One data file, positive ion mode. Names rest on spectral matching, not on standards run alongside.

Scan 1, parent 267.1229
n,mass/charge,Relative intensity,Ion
1,231.1016,999,C14H15O3+
2,207.0653,441,C11H11O4+
3,267.1227,292,C14H19O5+ precursor
4,189.0911,280,C12H13O2+
5,205.0861,270,C12H13O3+
6,249.1122,183,C14H17O4+
7,203.1068,166,C13H15O2+
8,207.1010,131,C12H15O3+
9,137.0598,100,C8H9O2+
10,190.0625,96,
11,232.1051,89,
12,203.0705,63,C12H11O3+
13,225.1120,48,C12H17O4+
14,224.1045,45,
15,213.0910,39,
16,181.0860,32,
17,177.0910,30,
18,136.0394,30,
19,208.0686,29,
20,175.0755,29,
21,189.0553,29,
22,139.0754,28,
23,206.0898,26,
24,179.0706,26,
25,192.0780,24,
26,147.0805,23,
27,167.0703,23,
28,139.0390,23,
ID: Composition C14H19O5+; not identified further. It comes off at 227 s.

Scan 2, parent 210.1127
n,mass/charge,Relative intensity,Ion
1,150.0914,999,C9H12NO+
2,164.1071,992,C10H14NO+
3,182.1177,166,C10H16NO2+
4,191.1431,164,
5,151.1117,146,C10H15O+
6,151.0947,62,
7,165.1105,61,
8,107.0856,50,C8H11+
9,210.1126,48,C11H16NO3+ precursor
10,95.0856,48,C7H11+
11,192.1467,47,
12,168.1017,39,
13,121.1013,39,
14,173.1326,36,
15,151.0733,36,
16,192.1016,32,
17,133.1014,32,
18,120.0808,31,
19,83.0492,31,
20,163.1483,28,
21,109.1013,28,
22,136.1121,25,
23,152.1152,25,
24,125.0962,23,
25,135.0806,23,
26,163.0733,22,
27,154.0498,22,
28,149.1326,21,
ID: Composition C11H16NO3+; not identified further. It comes off at 229 s.

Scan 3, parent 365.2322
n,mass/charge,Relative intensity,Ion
1,329.2110,999,C21H29O3+
2,189.1638,572,C14H21+
3,347.2214,458,C21H31O4+
4,221.1172,338,C13H17O3+
5,123.0422,304,
6,172.0969,298,
7,311.2004,294,C21H27O2+
8,121.0993,269,
9,141.0527,257,
10,109.0994,235,
11,147.1168,218,C11H15+
12,119.0837,194,
13,187.1483,192,C14H19+
14,243.1380,181,
15,145.1012,179,C11H13+
16,95.0474,170,
17,330.2147,154,
18,249.1482,127,C15H21O3+
19,133.0993,121,
20,225.1275,119,
21,293.1901,118,C21H25O+
22,203.1067,106,C13H15O2+
23,231.1381,99,C15H19O2+
24,107.0838,99,
25,163.0729,98,
26,81.0683,92,
27,105.0682,84,
28,201.1639,84,C15H21+
ID: Ion C21H33O5+, likely [M+H]+ of C21H32O5; structure open. It comes off at 229 s.

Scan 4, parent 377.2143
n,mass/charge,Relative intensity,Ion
1,207.0989,999,C8H11N6O+
2,177.0883,910,C7H9N6+
3,163.0726,409,C6H7N6+
4,283.1513,297,C11H19N6O3+
5,269.1357,219,
6,239.1251,148,
7,253.1406,52,
8,208.1021,49,
9,178.0924,28,
10,301.1616,27,C11H21N6O4+
11,284.1540,20,
12,337.1592,20,
13,270.1381,15,
14,315.1766,15,
15,287.1454,15,C10H19N6O4+
16,345.1890,14,
17,164.0765,13,
18,193.0836,11,
ID: [M+H]+ of C14H28N6O6; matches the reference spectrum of COCN(CO)c1nc(N(COC)COC)nc(N(COC)COC)n1. It comes off at 229 s.

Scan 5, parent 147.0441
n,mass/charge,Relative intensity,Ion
1,147.0441,999,C9H7O2+ precursor
2,119.0492,730,C8H7O+
3,91.0543,163,C7H7+
4,120.0525,48,
5,123.9643,20,
6,118.0651,18,
7,119.0857,12,
8,124.0149,10,
9,105.0700,10,
10,92.0577,8,
ID: Composition C9H7O2+; not identified further. It comes off at 230 s.

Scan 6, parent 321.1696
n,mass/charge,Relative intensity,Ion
1,163.1117,999,C11H15O+
2,321.1693,992,C18H25O5+ precursor
3,151.0390,811,C8H7O3+
4,303.1590,793,C18H23O4+
5,285.1485,740,C18H21O3+
6,223.0601,704,C11H11O5+
7,231.0652,693,
8,205.0496,666,C11H9O4+
9,181.1223,650,C11H17O2+
10,267.1379,530,C18H19O2+
11,123.0440,489,C7H7O2+
12,121.1012,330,C9H13+
13,257.1536,329,C17H21O2+
14,141.0546,297,C7H9O3+
15,145.1012,275,C11H13+
16,277.0706,265,
17,161.0961,260,C11H13O+
18,303.0500,258,
19,95.0492,225,C6H7O+
20,239.1430,222,C17H19O+
21,175.1117,207,C12H15O+
22,153.0546,187,C8H9O3+
23,225.1273,167,C16H17O+
24,243.1381,156,C16H19O2+
25,249.1276,139,C18H17O+
26,179.1066,110,C11H15O2+
27,119.0855,96,C9H11+
28,221.1331,95,C17H17+
ID: Ion C18H25O5+, likely [M+H]+ of C18H24O5; structure open. It comes off at 232 s.
Possible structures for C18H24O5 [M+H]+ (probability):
- 0.04 CC12CCC3C(CCC4(O)C(O)C(=O)C=CC34O)C1CCC2=O
- 0.03 Tricycloalternarene L, CC(CCC(=O)O)C1=CCC2(C)OC3=C(CC12)C(=O)CCC3O
- 0.03 Tricycloalternarene a, CC(CCC(=O)O)C1=CCC2(C)OC3=C(CC12)C(=O)C(O)CC3
- 0.90 something else

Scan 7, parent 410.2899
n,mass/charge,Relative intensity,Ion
1,347.2215,999,C21H31O4+
2,329.2110,575,C21H29O3+
3,365.2319,264,C21H33O5+
4,189.1638,230,C14H21+
5,221.1170,181,C13H17O3+
6,311.2005,135,C21H27O2+
7,348.2251,135,
8,141.0547,122,C7H9O3+
9,123.0441,112,C7H7O2+
10,109.1012,96,C8H13+
11,330.2145,87,
12,119.0856,83,C9H11+
13,147.1168,79,C11H15+
14,187.1482,74,C14H19+
15,121.1011,67,C9H13+
16,293.1900,57,C21H25O+
17,203.1068,54,C13H15O2+
18,95.0492,48,C6H7O+
19,127.1118,45,C8H15O+
20,257.0815,44,
21,133.1012,43,C10H13+
22,81.0699,42,C6H9+
23,243.1380,41,
24,95.0856,41,C7H11+
25,145.1012,40,C11H13+
26,207.1745,37,
27,366.2352,36,
28,283.2055,36,
ID: Ion C23H40NO5+, likely [M+NH4]+ of C23H36O5; structure open. It comes off at 232 s.

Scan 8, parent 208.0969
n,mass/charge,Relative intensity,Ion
1,108.0444,999,C6H6NO+
2,180.1019,667,C10H14NO2+
3,101.0598,623,C5H9O2+
4,208.0968,535,C11H14NO3+ precursor
5,120.0808,351,C8H10N+
6,122.0600,321,C7H8NO+
7,55.0546,275,C4H7+
8,162.0913,222,C10H12NO+
9,150.0914,210,C9H12NO+
10,80.0495,167,C5H6N+
11,83.0491,161,C5H7O+
12,148.0757,161,C9H10NO+
13,167.0703,137,C9H11O3+
14,134.0964,54,C9H12N+
15,59.0494,53,C3H7O+
16,94.0651,46,C6H8N+
17,181.1055,44,
18,165.0546,34,
19,109.0478,33,
20,190.0862,32,
21,151.0390,29,
22,84.9596,26,
23,178.0859,23,
24,177.0884,23,
25,102.0631,18,
26,191.1429,18,
27,121.0840,17,
28,139.0755,17,
ID: Composition C11H14NO3+; not identified further. It comes off at 233 s.
Possible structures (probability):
- 0.06 5-[2-formyl-5-(hydroxymethyl)pyrrol-1-yl]pentanoic acid, O=Cc1ccc(CO)n1CCCCC(=O)O as [M+H-H2O]+ (in silico)
- 0.06 CC(C)C1C(=O)OCc2ccc(C=O)n21 as [M+H]+
- 0.03 CC(CC(=O)O)Cn1c(C=O)ccc1CO as [M+H-H2O]+ (in silico)
- 0.85 something else

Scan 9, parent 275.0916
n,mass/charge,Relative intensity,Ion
1,257.0809,999,C15H13O4+
2,275.0911,514,C15H15O5+ precursor
3,229.0860,191,C14H13O3+
4,239.0703,135,C15H11O3+
5,201.0911,108,C13H13O2+
6,258.0843,87,
7,211.0755,84,C14H11O2+
8,213.0910,60,C14H13O2+
9,231.1009,59,C14H15O3+
10,198.0676,53,
11,197.0599,37,
12,215.0703,33,
13,69.0336,28,
14,169.0648,18,
15,183.0807,17,
16,187.0754,16,
17,230.0899,14,
18,225.0550,12,
19,243.0655,12,
20,240.0740,12,
21,214.0627,12,
22,247.0962,12,
23,171.0805,11,
ID: Ion C15H15O5+, likely [M+H]+ of C15H14O5; structure open. It comes off at 235 s.
Possible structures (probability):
- 0.06 Altenuene, COc1cc(O)c2c(c1)C1=CC(O)C(O)CC1(C)OC2=O as [M+H-H2O]+
- 0.05 (R)Semivioxanthin, COc1cc(O)c2c(O)c3c(cc2c1)CC(C)OC3=O as [M+H]+
- 0.03 COc1cc(O)c2c(c1)C1=CC(=O)CCC1(C)OC2=O as [M+H]+ (in silico)
- 0.86 something else

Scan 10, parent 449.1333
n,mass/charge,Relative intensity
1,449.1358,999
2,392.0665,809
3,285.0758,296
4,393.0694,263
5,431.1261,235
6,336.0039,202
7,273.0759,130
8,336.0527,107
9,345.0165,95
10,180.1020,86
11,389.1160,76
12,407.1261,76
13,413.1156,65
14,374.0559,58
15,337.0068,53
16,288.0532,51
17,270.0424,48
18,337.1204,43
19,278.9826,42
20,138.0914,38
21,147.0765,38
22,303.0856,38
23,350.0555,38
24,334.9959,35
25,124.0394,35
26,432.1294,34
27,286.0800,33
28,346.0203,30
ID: No annotation. It comes off at 236 s.

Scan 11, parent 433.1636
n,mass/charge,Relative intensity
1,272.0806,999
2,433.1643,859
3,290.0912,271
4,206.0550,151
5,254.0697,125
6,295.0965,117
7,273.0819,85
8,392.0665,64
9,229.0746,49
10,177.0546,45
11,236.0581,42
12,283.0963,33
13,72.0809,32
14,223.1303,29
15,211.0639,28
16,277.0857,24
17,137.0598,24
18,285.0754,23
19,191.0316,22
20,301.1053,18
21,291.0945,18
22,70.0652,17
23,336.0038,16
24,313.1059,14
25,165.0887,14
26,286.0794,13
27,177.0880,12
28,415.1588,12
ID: Unknown. It comes off at 237 s.

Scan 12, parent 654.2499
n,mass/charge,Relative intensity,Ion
1,457.1451,999,
2,458.1473,177,
3,278.0504,165,C8H7F3N5O3+
4,439.1346,79,
5,636.2397,70,C28H33F3N7O7+
6,456.1502,50,
7,180.1020,32,
8,362.0716,23,
9,442.0848,23,
10,415.1347,18,
11,637.2416,18,
12,296.0607,17,
13,401.0815,16,
14,440.1370,15,
15,400.0735,14,
16,279.0522,13,
17,277.0547,10,
ID: Level 4: C28H34F3N7O8 | [M+H]+. It comes off at 237 s.

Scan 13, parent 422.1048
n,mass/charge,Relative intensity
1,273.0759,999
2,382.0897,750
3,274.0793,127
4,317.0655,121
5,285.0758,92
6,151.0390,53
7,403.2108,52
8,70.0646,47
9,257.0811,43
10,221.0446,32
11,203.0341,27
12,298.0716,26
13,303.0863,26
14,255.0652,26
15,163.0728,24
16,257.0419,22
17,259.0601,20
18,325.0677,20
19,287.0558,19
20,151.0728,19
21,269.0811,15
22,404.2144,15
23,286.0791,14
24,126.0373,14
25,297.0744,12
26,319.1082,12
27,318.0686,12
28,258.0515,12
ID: Not annotated. It comes off at 242 s.

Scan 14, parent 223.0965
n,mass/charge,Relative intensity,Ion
1,223.0965,999,C12H15O4+ precursor
2,181.0859,956,C10H13O3+
3,111.0441,294,C6H7O2+
4,182.0894,60,
5,145.0648,54,C10H9O+
6,205.0860,45,C12H13O3+
7,153.0910,40,C9H13O2+
8,191.0703,35,
9,177.0911,29,
10,173.0597,29,
11,163.0755,24,
12,149.0598,23,
13,179.1065,22,
14,147.0804,22,
15,119.0856,20,
16,121.0649,19,
17,135.0442,19,
18,178.1227,14,
19,149.0963,13,
20,93.0698,13,
21,119.0491,13,
22,91.0541,12,
23,125.0962,12,
24,58.0654,11,
25,135.0808,10,
ID: Composition C12H15O4+; not identified further. It comes off at 242 s.

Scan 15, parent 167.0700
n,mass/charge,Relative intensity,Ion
1,167.0703,999,C9H11O3+ precursor
2,139.0755,686,C8H11O2+
3,107.0492,304,C7H7O+
4,125.0598,276,C7H9O2+
5,121.1012,268,
6,120.0808,245,
7,79.0543,231,C6H7+
8,84.9597,191,
9,124.0520,144,C7H8O2+•
10,93.0699,135,C7H9+
11,107.0855,135,
12,149.0961,131,
13,149.0600,122,C9H9O2+
14,111.0441,106,C6H7O2+
15,97.0648,84,C6H9O+
16,81.0699,82,C6H9+
17,121.0650,77,C8H9O+
18,139.0393,72,C7H7O3+
19,150.0546,62,
20,102.9702,50,
21,123.0806,47,C8H11O+
22,121.0840,47,
23,127.0391,46,C6H7O3+
24,84.0809,45,
25,140.0794,41,
26,126.0550,39,
27,149.0233,37,
28,95.0856,37,C7H11+
ID: Level 4: C9H11O3+. It comes off at 246 s.

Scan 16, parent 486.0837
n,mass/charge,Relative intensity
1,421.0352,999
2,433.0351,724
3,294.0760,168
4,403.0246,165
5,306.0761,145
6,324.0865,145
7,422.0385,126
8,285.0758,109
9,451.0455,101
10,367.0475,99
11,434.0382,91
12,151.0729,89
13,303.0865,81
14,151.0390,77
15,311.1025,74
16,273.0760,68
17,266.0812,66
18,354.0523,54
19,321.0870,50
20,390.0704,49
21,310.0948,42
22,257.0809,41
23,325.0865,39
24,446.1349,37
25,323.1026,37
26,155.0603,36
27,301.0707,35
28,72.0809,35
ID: Not annotated. It comes off at 247 s.

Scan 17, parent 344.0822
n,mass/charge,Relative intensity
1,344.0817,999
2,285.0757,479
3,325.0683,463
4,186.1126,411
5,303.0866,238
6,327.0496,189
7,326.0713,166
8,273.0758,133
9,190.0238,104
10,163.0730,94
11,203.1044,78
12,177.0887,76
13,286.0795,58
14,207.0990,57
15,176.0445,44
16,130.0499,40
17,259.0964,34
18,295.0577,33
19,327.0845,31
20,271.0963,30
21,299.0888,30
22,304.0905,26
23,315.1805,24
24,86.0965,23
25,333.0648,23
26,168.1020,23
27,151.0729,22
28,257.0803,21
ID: Unassigned. It comes off at 247 s.

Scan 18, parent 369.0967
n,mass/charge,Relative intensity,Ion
1,338.0784,999,C19H14O6+•
2,369.0972,559,C20H17O7+ precursor
3,327.0859,180,C18H15O6+
4,339.0824,139,
5,167.0704,108,C9H11O3+
6,337.0698,107,C19H13O6+
7,312.0627,78,
8,287.0551,58,C15H11O6+
9,319.0577,57,
10,351.0849,54,
11,285.0761,51,C16H13O5+
12,219.0651,47,C12H11O4+
13,292.1333,42,
14,112.0507,37,
15,293.0789,33,
16,309.0750,31,
17,215.1181,26,
18,354.0737,26,
19,328.0894,25,
20,163.0725,25,
21,177.0891,22,
22,310.0826,22,
23,151.0731,21,
24,165.0886,20,
25,341.1023,20,
26,323.0926,20,
27,195.0995,18,
28,249.1232,18,
ID: Composition C20H17O7+; not identified further. It comes off at 248 s.

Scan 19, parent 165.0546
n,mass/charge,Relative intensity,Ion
1,165.0546,999,C9H9O3+ precursor
2,109.0648,143,C7H9O+
3,155.0702,139,
4,137.0597,127,C8H9O2+
5,79.0542,13,C6H7+
6,120.0808,9,
7,156.0735,9,
8,105.0335,8,C7H5O+
9,110.0681,8,
10,94.0412,7,
11,138.0632,7,
12,81.0699,7,C6H9+
ID: Composition C9H9O3+; not identified further. It comes off at 249 s.

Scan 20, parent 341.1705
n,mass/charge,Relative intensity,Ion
1,341.1704,999,C16H25N2O6+ precursor
2,267.1703,507,C14H23N2O3+
3,313.1757,412,C15H25N2O5+
4,295.1651,386,C15H23N2O4+
5,168.1019,311,C9H14NO2+
6,323.1599,166,C16H23N2O5+
7,84.0808,106,C5H10N+
8,184.1333,63,C10H18NO2+
9,268.1737,50,
10,249.1596,46,C14H21N2O2+
11,314.1791,43,
12,296.1685,41,
13,221.1647,28,C13H21N2O+
14,196.0969,21,C10H14NO3+
15,169.1053,20,
16,156.1020,19,
17,324.1633,18,
18,170.1174,16,
19,285.0753,14,
20,178.0863,13,
21,239.1757,12,
22,182.1169,10,
23,150.0912,9,
24,333.0638,9,
25,259.0964,9,
26,184.0972,9,
27,260.1000,9,
28,323.0567,8,
ID: Ion C16H25N2O6+, likely [M+H]+ of C16H24N2O6; structure open. It comes off at 249 s.

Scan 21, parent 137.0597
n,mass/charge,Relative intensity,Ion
1,137.0598,999,C8H9O2+ precursor
2,79.0543,134,C6H7+
3,109.0285,134,C6H5O2+
4,127.0390,129,
5,107.0492,90,C7H7O+
6,109.0648,82,C7H9O+
7,81.0699,81,C6H9+
8,67.0180,49,C4H3O+
9,95.0492,37,C6H7O+
10,53.0390,37,C4H5+
11,120.0445,30,
12,91.0542,27,C7H7+
13,94.0413,27,C6H6O+•
14,122.0363,16,C7H6O2+•
15,69.0335,12,C4H5O+
16,81.0335,12,C5H5O+
17,55.0182,11,C3H3O+
18,67.0544,10,C5H7+
19,110.0318,9,
20,110.0602,8,
21,105.0448,7,
22,77.0386,7,C6H5+
23,128.0425,7,
24,66.0466,6,
25,108.0446,6,
26,110.0681,5,
27,80.0576,5,
ID: Composition C8H9O2+; not identified further. It comes off at 250 s.

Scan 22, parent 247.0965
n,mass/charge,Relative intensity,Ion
1,139.0390,999,C7H7O3+
2,247.0961,690,C14H15O4+ precursor
3,135.0441,290,C8H7O2+
4,83.0491,226,C5H7O+
5,229.1254,75,
6,203.1067,72,C13H15O2+
7,219.1010,49,C13H15O3+
8,140.0424,36,
9,191.1067,26,
10,111.0441,22,
11,159.0804,22,
12,229.0871,20,
13,107.0491,18,
14,79.0543,17,
15,187.1482,16,
16,187.0751,15,
17,183.0309,14,
18,131.0857,13,
19,167.0889,13,
20,177.0912,12,
21,136.0474,12,
22,97.0106,12,
23,145.1012,11,
24,95.0856,11,
25,143.0857,11,
26,81.0699,10,
27,168.0921,10,
ID: Composition C14H15O4+; not identified further. It comes off at 251 s.

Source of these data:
Sample origin: Alternaria
Mass spectrometer: Q Exactive
Sample: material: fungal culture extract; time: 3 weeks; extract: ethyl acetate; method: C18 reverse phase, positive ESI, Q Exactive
Study: Chemical and Genetic Fungal Diversity
Repository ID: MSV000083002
